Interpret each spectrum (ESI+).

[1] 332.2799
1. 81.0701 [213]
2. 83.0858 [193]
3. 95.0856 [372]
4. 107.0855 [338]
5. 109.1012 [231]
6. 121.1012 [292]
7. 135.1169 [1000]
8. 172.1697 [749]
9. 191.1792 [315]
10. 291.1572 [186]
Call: Composition C18H38NO4+; not identified further. Estimated probability 0.98. RT 590 s.
Annotated peaks: m/z 172.1697 C10H22NO+ | m/z 135.1169 C10H15+ | m/z 121.1012 C9H13+ | m/z 109.1012 C8H13+ | m/z 107.0855 C8H11+ | m/z 95.0856 C7H11+ | m/z 83.0858 C6H11+ | m/z 81.0701 C6H9+

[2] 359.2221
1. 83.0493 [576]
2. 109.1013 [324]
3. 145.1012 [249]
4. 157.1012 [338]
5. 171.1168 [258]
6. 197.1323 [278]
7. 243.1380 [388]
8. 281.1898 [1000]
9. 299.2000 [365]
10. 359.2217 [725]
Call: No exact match. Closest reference: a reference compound, CC(=O)OC1CC2(C)C(C(C)=O)CCC2C2CC=C3CC(=O)CCC3(C)C12 ([M+H]+ 373.2373), shifted by -14.0157 (-CH2). Likely C22H30O4, observed as [M+H]+. The scaffold is a hypothesis. RT 590 s.
Annotated peaks: m/z 359.2217 C22H31O4+ (precursor) | m/z 299.2000 C20H27O2+ loss of C2H4O2 | m/z 281.1898 C20H25O+ loss of C2H6O3 | m/z 197.1323 C15H17+ | m/z 171.1168 C13H15+ | m/z 157.1012 C12H13+ | m/z 145.1012 C11H13+ | m/z 83.0493 C5H7O+

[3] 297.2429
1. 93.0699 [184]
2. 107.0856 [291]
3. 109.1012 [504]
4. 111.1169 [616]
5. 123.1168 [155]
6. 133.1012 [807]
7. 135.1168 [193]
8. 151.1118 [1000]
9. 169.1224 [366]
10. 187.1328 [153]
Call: Composition C18H33O3+; not identified further. Estimated probability 0.97. RT 584 s.
Annotated peaks: m/z 187.1328 C10H19O3+ | m/z 169.1224 C10H17O2+ | m/z 151.1118 C10H15O+ | m/z 135.1168 C10H15+ | m/z 133.1012 C10H13+ | m/z 123.1168 C9H15+ | m/z 111.1169 C8H15+ | m/z 109.1012 C8H13+ | m/z 107.0856 C8H11+ | m/z 93.0699 C7H9+

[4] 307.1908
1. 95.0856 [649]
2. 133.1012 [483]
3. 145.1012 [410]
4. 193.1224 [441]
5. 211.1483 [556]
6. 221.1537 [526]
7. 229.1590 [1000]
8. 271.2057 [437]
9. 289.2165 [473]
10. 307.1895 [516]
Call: Composition C18H27O4+; not identified further. Estimated probability 1.00. RT 592 s.
Annotated peaks: m/z 307.1895 C18H27O4+ (precursor) | m/z 229.1590 C16H21O+ loss of C2H6O3 | m/z 221.1537 C14H21O2+ loss of C4H6O2 | m/z 211.1483 C16H19+ loss of C2H8O4 | m/z 193.1224 C12H17O2+ | m/z 145.1012 C11H13+ | m/z 133.1012 C10H13+ | m/z 95.0856 C7H11+

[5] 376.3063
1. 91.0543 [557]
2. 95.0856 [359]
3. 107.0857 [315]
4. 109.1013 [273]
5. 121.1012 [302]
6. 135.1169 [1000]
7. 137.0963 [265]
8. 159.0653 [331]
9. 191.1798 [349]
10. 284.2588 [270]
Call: Composition C20H42NO5+; not identified further. Estimated probability 0.93. RT 588 s.
Annotated peaks: m/z 284.2588 C17H34NO2+ loss of C3H8O3 | m/z 191.1798 C14H23+ | m/z 159.0653 C7H11O4+ | m/z 137.0963 C9H13O+ | m/z 135.1169 C10H15+ | m/z 121.1012 C9H13+ | m/z 109.1013 C8H13+ | m/z 107.0857 C8H11+ | m/z 95.0856 C7H11+ | m/z 91.0543 C7H7+

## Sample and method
Source given for the study: environmental samples
Instrument: Q Exactive
Preparation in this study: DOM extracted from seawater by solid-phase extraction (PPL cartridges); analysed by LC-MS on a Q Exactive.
Extract: solid-phase extraction (PPL)
Method: Q Exactive LC-MS
Material: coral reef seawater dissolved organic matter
Setting: coral reef
Dataset: DOM - Curacao Coral Reef
Repository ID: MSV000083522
